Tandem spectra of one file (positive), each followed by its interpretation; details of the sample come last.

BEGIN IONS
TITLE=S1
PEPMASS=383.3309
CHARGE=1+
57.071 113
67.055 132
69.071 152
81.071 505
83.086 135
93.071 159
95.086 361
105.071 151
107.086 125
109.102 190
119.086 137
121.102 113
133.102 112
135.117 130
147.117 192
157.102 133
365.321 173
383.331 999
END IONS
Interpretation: Ion formula C27H43O+; adduct and structure open. Class: Steroids and steroid derivatives. Retention 0.2 min.
Annotated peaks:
- 383.331 C27H43O+ (precursor)
- 365.321 C27H41+
- 157.102 C12H13+
- 147.117 C11H15+
- 135.117 C10H15+
- 133.102 C10H13+
- 121.102 C9H13+
- 119.086 C9H11+
- 109.102 C8H13+
- 107.086 C8H11+
- 105.071 C8H9+
- 95.086 C7H11+
- 93.071 C7H9+
- 83.086 C6H11+
- 81.071 C6H9+
- 69.071 C5H9+
- 67.055 C5H7+
- 57.071 C4H9+

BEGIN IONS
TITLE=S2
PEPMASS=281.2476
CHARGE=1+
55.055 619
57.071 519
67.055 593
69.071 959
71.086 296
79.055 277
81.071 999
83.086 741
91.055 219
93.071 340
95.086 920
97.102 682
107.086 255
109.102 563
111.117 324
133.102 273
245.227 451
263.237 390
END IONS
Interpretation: Ion formula C18H33O2+; adduct and structure open. Class: Fatty Acyls. Retention 0.2 min.
Annotated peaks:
- 245.227 C18H29+
- 133.102 C10H13+
- 111.117 C8H15+
- 109.102 C8H13+
- 107.086 C8H11+
- 97.102 C7H13+
- 95.086 C7H11+
- 93.071 C7H9+
- 91.055 C7H7+
- 83.086 C6H11+
- 81.071 C6H9+
- 79.055 C6H7+
- 71.086 C5H11+
- 69.071 C5H9+
- 67.055 C5H7+
- 57.071 C4H9+
- 55.055 C4H7+

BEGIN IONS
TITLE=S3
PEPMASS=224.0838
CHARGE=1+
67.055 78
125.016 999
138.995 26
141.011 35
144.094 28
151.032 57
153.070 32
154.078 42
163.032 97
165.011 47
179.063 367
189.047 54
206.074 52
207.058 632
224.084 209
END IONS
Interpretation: Neutral formula C12H14ClNO ([M+H]+); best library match Norketamine, SMILES NC1(c2ccccc2Cl)CCCCC1=O. Class: Benzenoids > Benzene and substituted derivatives. Retention 0.2 min.
Annotated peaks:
- 224.084 C12H15ClNO+ (precursor)
- 207.058 C12H12ClO+
- 206.074 C12H13ClN+
- 189.047 C12H10Cl+
- 179.063 C11H12Cl+
- 165.011 C9H6ClO+
- 163.032 C10H8Cl+
- 151.032 C9H8Cl+
- 141.011 C7H6ClO+
- 138.995 C7H4ClO+
- 125.016 C7H6Cl+ chlorobenzyl
- 67.055 C5H7+

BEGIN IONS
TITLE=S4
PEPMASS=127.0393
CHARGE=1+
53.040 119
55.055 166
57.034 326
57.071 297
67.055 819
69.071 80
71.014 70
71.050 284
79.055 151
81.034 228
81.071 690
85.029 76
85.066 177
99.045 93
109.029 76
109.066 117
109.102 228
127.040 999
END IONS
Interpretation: Ion formula C6H7O3+; adduct and structure open. Retention 0.2 min.
Annotated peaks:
- 127.040 C6H7O3+ (precursor)
- 109.029 C6H5O2+
- 99.045 C5H7O2+
- 85.029 C4H5O2+
- 81.034 C5H5O+
- 71.050 C4H7O+
- 71.014 C3H3O2+
- 57.034 C3H5O+
- 55.055 C4H7+
- 53.040 C4H5+

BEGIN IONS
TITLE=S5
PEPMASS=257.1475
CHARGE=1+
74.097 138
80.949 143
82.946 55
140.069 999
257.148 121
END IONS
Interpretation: Ion formula C10H22N2NaO4+; adduct and structure open. Class: Carboxylic acids and derivatives. Retention 0.3 min.
Annotated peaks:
- 257.148 C10H22N2NaO4+ (precursor)
- 140.069 C5H11NNaO2+
- 74.097 C4H12N+

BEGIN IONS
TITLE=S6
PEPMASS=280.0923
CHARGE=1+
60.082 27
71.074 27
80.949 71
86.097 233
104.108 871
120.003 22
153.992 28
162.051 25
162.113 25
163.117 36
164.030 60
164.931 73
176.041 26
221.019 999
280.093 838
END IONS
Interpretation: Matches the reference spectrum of Glycero-3-phosphocholine. Formula C8H20NO6P, ion [M+Na]+, structure C(OP(=O)([O-])OCC[N+](C)(C)C)C(O)CO. Belongs to Lipids and lipid-like molecules > Glycerophospholipids. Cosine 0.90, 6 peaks. Retention 0.3 min.
Annotated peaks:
- 280.093 C8H20NNaO6P+ (precursor)
- 221.019 C5H11NaO6P+ from *CCOP(=O)([O-])OCC(O)CO
- 104.108 C5H14NO+ choline
- 86.097 C5H12N+
- 60.082 C3H10N+ protonated trimethylamine

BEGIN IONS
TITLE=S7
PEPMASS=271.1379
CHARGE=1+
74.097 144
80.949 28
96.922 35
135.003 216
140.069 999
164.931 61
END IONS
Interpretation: Not annotated. Retention 0.3 min.

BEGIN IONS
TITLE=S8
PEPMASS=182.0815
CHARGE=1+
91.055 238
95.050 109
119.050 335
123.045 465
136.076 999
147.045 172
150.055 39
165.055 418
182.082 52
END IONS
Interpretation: Ion formula C9H12NO3+; adduct and structure open. Class: Carboxylic acids and derivatives. Retention 0.3 min.
Annotated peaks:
- 182.082 C9H12NO3+ (precursor)
- 165.055 C9H9O3+
- 147.045 C9H7O2+
- 136.076 C8H10NO+
- 123.045 C7H7O2+
- 119.050 C8H7O+
- 95.050 C6H7O+
- 91.055 C7H7+

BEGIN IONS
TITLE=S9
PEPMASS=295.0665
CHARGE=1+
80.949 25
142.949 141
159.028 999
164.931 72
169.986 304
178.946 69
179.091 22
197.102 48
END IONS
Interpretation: No confident match or formula. Retention 0.3 min.

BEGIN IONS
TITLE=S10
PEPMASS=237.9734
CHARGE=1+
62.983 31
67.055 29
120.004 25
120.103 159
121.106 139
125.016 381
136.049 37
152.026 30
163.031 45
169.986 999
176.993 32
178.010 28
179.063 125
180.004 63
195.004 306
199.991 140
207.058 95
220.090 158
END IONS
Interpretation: Not annotated. Retention 0.3 min.

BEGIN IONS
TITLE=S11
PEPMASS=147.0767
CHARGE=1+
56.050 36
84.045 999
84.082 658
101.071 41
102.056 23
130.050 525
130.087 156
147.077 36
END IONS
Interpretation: [M+H]+ of Glutamine (C5H10N2O3); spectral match. N=C(O)CCC(N)C(=O)O. Belongs to Organic acids and derivatives / Carboxylic acids and derivatives. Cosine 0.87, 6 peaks. Retention 0.3 min.
Annotated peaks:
- 147.077 C5H11N2O3+ (precursor)
- 130.050 C5H8NO3+
- 102.056 C4H8NO2+
- 101.071 C4H9N2O+
- 84.045 C4H6NO+
- 56.050 C3H6N+

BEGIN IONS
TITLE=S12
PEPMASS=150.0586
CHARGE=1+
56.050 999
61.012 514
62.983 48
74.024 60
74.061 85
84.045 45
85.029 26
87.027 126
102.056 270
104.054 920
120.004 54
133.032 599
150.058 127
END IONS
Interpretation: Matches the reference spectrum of Methionine. Formula C5H11NO2S, ion [M+H]+, structure CSCCC(N)C(=O)O. Class: Organic acids and derivatives / Carboxylic acids and derivatives. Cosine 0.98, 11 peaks. Retention 0.3 min.
Annotated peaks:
- 150.058 C5H12NO2S+ (precursor)
- 133.032 C5H9O2S+
- 104.054 C4H10NS+
- 102.056 C4H8NO2+
- 87.027 C4H7S+
- 85.029 C4H5O2+
- 84.045 C4H6NO+
- 74.061 C3H8NO+
- 74.024 C2H4NO2+
- 61.012 C2H5S+
- 56.050 C3H6N+

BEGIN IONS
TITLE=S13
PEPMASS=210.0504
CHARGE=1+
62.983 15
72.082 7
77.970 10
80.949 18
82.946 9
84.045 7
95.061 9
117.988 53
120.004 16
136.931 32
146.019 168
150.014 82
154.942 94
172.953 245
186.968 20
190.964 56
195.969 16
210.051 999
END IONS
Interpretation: No annotation. Retention 0.3 min.

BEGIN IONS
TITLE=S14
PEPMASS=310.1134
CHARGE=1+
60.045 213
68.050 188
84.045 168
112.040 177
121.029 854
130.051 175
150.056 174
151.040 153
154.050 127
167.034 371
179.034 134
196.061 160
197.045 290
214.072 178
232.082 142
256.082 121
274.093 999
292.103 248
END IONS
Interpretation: Neutral formula C11H19NO9 ([M+H]+); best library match N-acetylneuraminate, SMILES CC(=O)NC1C(O)CC(O)(C(=O)O)OC1C(O)C(O)CO. Alternative with the same formula: Aceneuramic acid (CC(=O)NC(C(O)CC(=O)C(=O)O)C(O)C(O)C(O)CO). Compound class: Organooxygen compounds. Retention 0.4 min.
Annotated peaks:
- 274.093 C11H16NO7+
- 256.082 C11H14NO6+
- 214.072 C9H12NO5+
- 197.045 C9H9O5+
- 196.061 C9H10NO4+
- 179.034 C9H7O4+
- 167.034 C8H7O4+
- 154.050 C7H8NO3+
- 151.040 C8H7O3+
- 150.056 C8H8NO2+
- 130.051 C5H8NO3+
- 121.029 C7H5O2+
- 112.040 C5H6NO2+
- 84.045 C4H6NO+
- 68.050 C4H6N+
- 60.045 C2H6NO+

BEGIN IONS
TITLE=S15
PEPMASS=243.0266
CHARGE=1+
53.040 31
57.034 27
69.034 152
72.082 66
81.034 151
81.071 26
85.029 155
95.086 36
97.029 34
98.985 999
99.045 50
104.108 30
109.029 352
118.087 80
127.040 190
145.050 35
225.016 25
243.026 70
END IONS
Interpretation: Ion formula C6H12O8P+; adduct and structure open. Class: Organooxygen compounds. Retention 0.4 min.
Annotated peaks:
- 243.026 C6H12O8P+ (precursor)
- 127.040 C6H7O3+
- 109.029 C6H5O2+
- 99.045 C5H7O2+
- 98.985 H4O4P+
- 85.029 C4H5O2+
- 81.034 C5H5O+
- 69.034 C4H5O+

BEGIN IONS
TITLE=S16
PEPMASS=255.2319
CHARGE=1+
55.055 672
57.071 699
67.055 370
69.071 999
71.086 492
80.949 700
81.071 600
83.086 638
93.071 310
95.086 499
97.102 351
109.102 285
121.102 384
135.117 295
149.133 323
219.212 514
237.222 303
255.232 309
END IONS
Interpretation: Ion formula C16H31O2+; adduct and structure open. Class: Fatty Acyls. Retention 0.4 min.
Annotated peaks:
- 255.232 C16H31O2+ (precursor)
- 237.222 C16H29O+
- 219.212 C16H27+
- 135.117 C10H15+
- 121.102 C9H13+
- 109.102 C8H13+
- 97.102 C7H13+
- 95.086 C7H11+
- 93.071 C7H9+
- 83.086 C6H11+
- 81.071 C6H9+
- 71.086 C5H11+
- 69.071 C5H9+
- 67.055 C5H7+
- 57.071 C4H9+
- 55.055 C4H7+

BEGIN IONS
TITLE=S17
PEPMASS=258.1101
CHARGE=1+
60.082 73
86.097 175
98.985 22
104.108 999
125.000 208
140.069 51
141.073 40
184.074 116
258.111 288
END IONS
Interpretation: Unassigned. Retention 0.4 min.

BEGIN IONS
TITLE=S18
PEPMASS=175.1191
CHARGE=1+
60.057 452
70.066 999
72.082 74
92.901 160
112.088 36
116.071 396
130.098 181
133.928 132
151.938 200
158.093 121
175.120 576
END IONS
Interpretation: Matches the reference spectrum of Arginine. Formula C6H14N4O2, ion [M+H]+, structure N=C(N)NCCCC(N)C(=O)O. Class: Organic acids and derivatives / Carboxylic acids and derivatives. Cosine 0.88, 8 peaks. Retention 0.4 min.
Annotated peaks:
- 175.120 C6H15N4O2+ (precursor)
- 158.093 C6H12N3O2+
- 130.098 C5H12N3O+
- 116.071 C5H10NO2+ from *CCCC(N)C(=O)O
- 112.088 C5H10N3+
- 72.082 C4H10N+
- 70.066 C4H8N+

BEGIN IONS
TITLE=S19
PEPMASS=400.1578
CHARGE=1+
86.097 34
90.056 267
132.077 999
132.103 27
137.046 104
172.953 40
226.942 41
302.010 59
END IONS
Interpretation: No confident match or formula. Retention 0.5 min.

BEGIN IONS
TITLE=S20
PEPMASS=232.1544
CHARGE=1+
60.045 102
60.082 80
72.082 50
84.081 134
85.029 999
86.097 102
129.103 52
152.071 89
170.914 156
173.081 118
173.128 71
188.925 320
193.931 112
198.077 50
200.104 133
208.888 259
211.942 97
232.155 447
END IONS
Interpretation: CAR 4:0, C11H21NO4, [M+H]+; acylcarnitine by its class-specific fragments. Retention 0.5 min.
Annotated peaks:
- 232.155 C11H22NO4+ (precursor)
- 152.071 C8H10NO2+
- 86.097 C5H12N+
- 85.029 C4H5O2+
- 84.081 C5H10N+
- 72.082 C4H10N+
- 60.082 C3H10N+
- 60.045 C2H6NO+

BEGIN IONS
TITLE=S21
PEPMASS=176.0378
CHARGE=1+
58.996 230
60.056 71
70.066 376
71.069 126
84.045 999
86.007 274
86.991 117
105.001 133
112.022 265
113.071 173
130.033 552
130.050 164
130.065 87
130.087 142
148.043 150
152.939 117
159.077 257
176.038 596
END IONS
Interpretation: Ion formula C6H10NO3S+; adduct and structure open. Class: Carboxylic acids and derivatives. Retention 0.5 min.
Annotated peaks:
- 176.038 C6H10NO3S+ (precursor)
- 148.043 C5H10NO2S+
- 130.050 C5H8NO3+
- 130.033 C5H8NOS+
- 112.022 C5H6NS+
- 105.001 C3H5O2S+
- 86.991 C3H3OS+
- 86.007 C3H4NS+
- 84.045 C4H6NO+
- 70.066 C4H8N+
- 58.996 C2H3S+

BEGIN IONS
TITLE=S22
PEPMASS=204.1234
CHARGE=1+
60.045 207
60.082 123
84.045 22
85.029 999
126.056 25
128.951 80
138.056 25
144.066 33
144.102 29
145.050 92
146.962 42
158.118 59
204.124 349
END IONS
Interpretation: [M+H]+ of C9H17NO4. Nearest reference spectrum Acetylcarnitine, CC(=O)OC(CC(=O)[O-])C[N+](C)(C)C; the fit is partial, so an isomer is as likely. Class: Lipids and lipid-like molecules > Fatty Acyls. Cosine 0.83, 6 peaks. Retention 0.6 min.
Annotated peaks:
- 204.124 C9H18NO4+ (precursor)
- 145.050 C6H9O4+
- 144.102 C7H14NO2+
- 85.029 C4H5O2+
- 60.082 C3H10N+

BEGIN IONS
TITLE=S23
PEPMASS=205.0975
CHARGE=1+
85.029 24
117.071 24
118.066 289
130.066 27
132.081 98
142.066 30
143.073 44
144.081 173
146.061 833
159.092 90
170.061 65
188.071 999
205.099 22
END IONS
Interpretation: [M+H]+ of Tryptophan (C11H12N2O2); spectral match. C(=O)(O)C(N)Cc1c[nH]c2ccccc12. Compound class: Organoheterocyclic compounds > Indoles and derivatives. Retention 0.6 min.
Annotated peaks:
- 205.099 C11H13N2O2+ (precursor)
- 188.071 C11H10NO2+
- 170.061 C11H8NO+
- 159.092 C10H11N2+ tryptophan immonium
- 146.061 C9H8NO+
- 144.081 C10H10N+
- 142.066 C10H8N+
- 132.081 C9H10N+ from *Cc1c[nH]c2ccccc12
- 130.066 C9H8N+ indolylmethyl (quinolinium)
- 118.066 C8H8N+ from *c1c[nH]c2ccccc12
- 117.071 C9H9+

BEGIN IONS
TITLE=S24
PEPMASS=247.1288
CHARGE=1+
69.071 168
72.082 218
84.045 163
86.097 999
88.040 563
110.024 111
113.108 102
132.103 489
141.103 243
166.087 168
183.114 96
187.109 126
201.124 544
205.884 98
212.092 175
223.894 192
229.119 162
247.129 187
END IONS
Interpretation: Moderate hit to aspartylleucine, CC(C)CC(NC(=O)C(N)CC(=O)O)C(=O)O; C10H18N2O5 as [M+H]+. The formula is firmer than the structure. Compound class: Organic acids and derivatives > Carboxylic acids and derivatives. Retention 0.6 min.
Annotated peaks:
- 247.129 C10H19N2O5+ (precursor)
- 229.119 C10H17N2O4+
- 212.092 C10H14NO4+
- 201.124 C9H17N2O3+
- 187.109 C8H15N2O3+
- 183.114 C9H15N2O2+
- 166.087 C9H12NO2+
- 141.103 C7H13N2O+
- 132.103 C6H14NO2+
- 113.108 C6H13N2+
- 110.024 C5H4NO2+
- 88.040 C3H6NO2+
- 86.097 C5H12N+
- 84.045 C4H6NO+
- 72.082 C4H10N+
- 69.071 C5H9+

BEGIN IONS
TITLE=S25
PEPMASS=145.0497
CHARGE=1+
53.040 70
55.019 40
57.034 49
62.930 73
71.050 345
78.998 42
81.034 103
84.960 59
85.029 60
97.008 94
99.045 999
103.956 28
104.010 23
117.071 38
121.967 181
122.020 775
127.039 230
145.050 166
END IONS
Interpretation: Ion formula C6H9O4+; adduct and structure open. Retention 0.7 min.
Annotated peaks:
- 145.050 C6H9O4+ (precursor)
- 127.039 C6H7O3+
- 99.045 C5H7O2+
- 85.029 C4H5O2+
- 81.034 C5H5O+
- 71.050 C4H7O+
- 57.034 C3H5O+
- 55.019 C3H3O+
- 53.040 C4H5+

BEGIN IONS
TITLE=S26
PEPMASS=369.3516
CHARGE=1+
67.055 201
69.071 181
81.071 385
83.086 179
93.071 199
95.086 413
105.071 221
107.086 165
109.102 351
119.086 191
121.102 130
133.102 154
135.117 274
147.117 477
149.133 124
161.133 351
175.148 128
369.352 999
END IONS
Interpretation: Ion formula C27H45+; adduct and structure open. Class: Steroids and steroid derivatives. Retention 0.7 min.
Annotated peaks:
- 369.352 C27H45+ (precursor)
- 175.148 C13H19+
- 161.133 C12H17+
- 149.133 C11H17+
- 147.117 C11H15+
- 135.117 C10H15+
- 133.102 C10H13+
- 121.102 C9H13+
- 119.086 C9H11+
- 109.102 C8H13+
- 107.086 C8H11+
- 105.071 C8H9+
- 95.086 C7H11+
- 93.071 C7H9+
- 83.086 C6H11+
- 81.071 C6H9+
- 69.071 C5H9+
- 67.055 C5H7+

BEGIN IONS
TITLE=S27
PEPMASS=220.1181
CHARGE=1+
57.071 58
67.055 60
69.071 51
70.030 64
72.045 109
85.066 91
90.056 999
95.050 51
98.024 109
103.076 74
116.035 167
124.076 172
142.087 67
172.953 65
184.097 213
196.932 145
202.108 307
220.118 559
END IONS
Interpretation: Neutral formula C9H17NO5 ([M+H]+); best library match pantothenic acid, SMILES CC(C)(CO)C(O)C(=O)NCCC(=O)O. Class: Organic oxygen compounds / Organooxygen compounds. Retention 0.7 min.
Annotated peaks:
- 220.118 C9H18NO5+ (precursor)
- 202.108 C9H16NO4+
- 184.097 C9H14NO3+
- 142.087 C7H12NO2+
- 124.076 C7H10NO+
- 116.035 C4H6NO3+ from *C(=O)NCCC(=O)O
- 103.076 C5H11O2+ from *C(O)C(C)(C)CO
- 98.024 C4H4NO2+
- 95.050 C6H7O+
- 90.056 C3H8NO2+
- 85.066 C5H9O+
- 72.045 C3H6NO+
- 70.030 C3H4NO+
- 69.071 C5H9+
- 67.055 C5H7+
- 57.071 C4H9+

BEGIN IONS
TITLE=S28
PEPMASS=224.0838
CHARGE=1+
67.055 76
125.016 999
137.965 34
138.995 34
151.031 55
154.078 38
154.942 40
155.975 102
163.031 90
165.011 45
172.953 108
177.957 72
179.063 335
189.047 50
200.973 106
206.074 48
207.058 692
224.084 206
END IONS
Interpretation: Ion formula C12H15ClNO+; adduct and structure open. Class: Benzene and substituted derivatives. Retention 0.8 min.
Annotated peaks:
- 224.084 C12H15ClNO+ (precursor)
- 207.058 C12H12ClO+
- 206.074 C12H13ClN+
- 189.047 C12H10Cl+
- 179.063 C11H12Cl+
- 165.011 C9H6ClO+
- 163.031 C10H8Cl+
- 151.031 C9H8Cl+
- 125.016 C7H6Cl+
- 67.055 C5H7+

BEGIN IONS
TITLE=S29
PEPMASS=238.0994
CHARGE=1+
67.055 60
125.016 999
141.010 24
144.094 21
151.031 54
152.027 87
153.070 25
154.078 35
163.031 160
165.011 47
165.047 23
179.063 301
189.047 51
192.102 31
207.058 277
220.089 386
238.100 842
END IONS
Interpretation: [M+H]+, C13H16ClNO, CNC1(c2ccccc2Cl)CCCCC1=O, Ketamine [level 2] No standard was run, so an isomer is possible. (Benzenoids / Benzene and substituted derivatives). Retention 0.8 min.
Annotated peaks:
- 238.100 C13H17ClNO+ (precursor)
- 220.089 C13H15ClN+
- 207.058 C12H12ClO+
- 189.047 C12H10Cl+
- 179.063 C11H12Cl+
- 165.047 C10H10Cl+
- 165.011 C9H6ClO+
- 163.031 C10H8Cl+
- 152.027 C8H7ClN+
- 151.031 C9H8Cl+
- 141.010 C7H6ClO+
- 125.016 C7H6Cl+ chlorobenzyl
- 67.055 C5H7+

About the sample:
Organism or sample type: Mus musculus
Acquired on: Q Exactive Plus
Preparation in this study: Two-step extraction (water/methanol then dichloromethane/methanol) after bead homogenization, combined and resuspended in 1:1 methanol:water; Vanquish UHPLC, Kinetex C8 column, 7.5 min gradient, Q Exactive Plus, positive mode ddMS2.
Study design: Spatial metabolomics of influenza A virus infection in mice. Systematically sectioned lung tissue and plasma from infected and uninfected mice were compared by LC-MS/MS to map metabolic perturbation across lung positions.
Material: lung tissue
Extract: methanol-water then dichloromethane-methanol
Latitude and longitude as deposited: 35.19 N, 97.44 W
Method: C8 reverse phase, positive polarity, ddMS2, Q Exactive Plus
Health: influenza
Treatment: influenza A virus infection
Project: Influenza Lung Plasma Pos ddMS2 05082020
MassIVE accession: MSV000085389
